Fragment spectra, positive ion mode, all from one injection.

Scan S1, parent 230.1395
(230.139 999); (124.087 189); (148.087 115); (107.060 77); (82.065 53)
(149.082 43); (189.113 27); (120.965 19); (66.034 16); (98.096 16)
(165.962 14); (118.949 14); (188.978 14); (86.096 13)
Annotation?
The ion is C12H16N5+. Likely class: Diazines. Retention 5.6 min.

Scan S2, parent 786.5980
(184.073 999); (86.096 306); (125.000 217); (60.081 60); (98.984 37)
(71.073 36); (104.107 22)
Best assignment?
phosphatidylcholine; PC 36:2; C44H84NO8P; [M+H]+. Sum composition; the individual chains are not resolved. Retention 5.6 min.

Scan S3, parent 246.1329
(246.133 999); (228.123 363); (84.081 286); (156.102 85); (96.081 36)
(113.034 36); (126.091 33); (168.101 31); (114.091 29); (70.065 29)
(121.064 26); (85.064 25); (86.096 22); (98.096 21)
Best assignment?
Assigned ions: 228.123 C11H18NO4+, 84.081 C5H10N+. The ion is C11H20NO5+. Retention 5.9 min.

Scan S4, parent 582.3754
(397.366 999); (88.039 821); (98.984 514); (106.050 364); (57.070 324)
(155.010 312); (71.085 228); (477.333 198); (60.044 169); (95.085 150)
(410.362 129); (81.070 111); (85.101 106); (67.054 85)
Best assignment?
Assigned ions: 397.366 C25H49O3+, 106.050 C3H8NO3+, 98.984 H4O4P+, 88.039 C3H6NO2+. [M+H]+ of LPS 22:0, C28H56NO9P. Retention 5.6 min.

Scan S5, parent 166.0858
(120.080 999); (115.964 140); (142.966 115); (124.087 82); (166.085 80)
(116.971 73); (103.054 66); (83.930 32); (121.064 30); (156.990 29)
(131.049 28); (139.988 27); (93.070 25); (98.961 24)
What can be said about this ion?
C9H12NO2+; most likely C9H11NO2 as [M+H]+. No structure assigned. Likely class: Carboxylic acids and derivatives. Retention 5.7 min.
Possible structures for C9H11NO2 [M+H]+ (probability): Phenylalanine, NC(Cc1ccccc1)C(=O)O, p=45%; none of these, p=55%

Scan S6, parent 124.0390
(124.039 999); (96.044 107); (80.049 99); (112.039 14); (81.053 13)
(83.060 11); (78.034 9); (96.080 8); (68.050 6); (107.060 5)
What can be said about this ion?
The ion is C6H6NO2+. Retention 5.9 min.

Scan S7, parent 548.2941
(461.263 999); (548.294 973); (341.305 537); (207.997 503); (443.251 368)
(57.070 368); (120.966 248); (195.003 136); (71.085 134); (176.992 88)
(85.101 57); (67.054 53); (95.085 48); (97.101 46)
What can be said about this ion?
[M+Na]+ of LPS 18:0, C24H48NO9P. Retention 5.6 min.

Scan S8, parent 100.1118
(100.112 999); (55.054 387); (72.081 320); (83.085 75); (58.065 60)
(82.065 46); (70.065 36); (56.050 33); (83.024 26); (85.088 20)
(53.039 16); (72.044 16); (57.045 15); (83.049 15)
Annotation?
Fragments: 72.081 C4H10N+, 55.054 C4H7+. The ion is C6H14N+. Retention 5.6 min.

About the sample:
Sample origin: Mus musculus
Instrument: Q Exactive
Sample: stomach position: right; health: Chagas disease (infected); time: 12 days; method: C8 reverse phase, positive ESI, Q Exactive Plus, ddMS2; material: stomach tissue
Data set: Mice GIMap Stomach Positive
MassIVE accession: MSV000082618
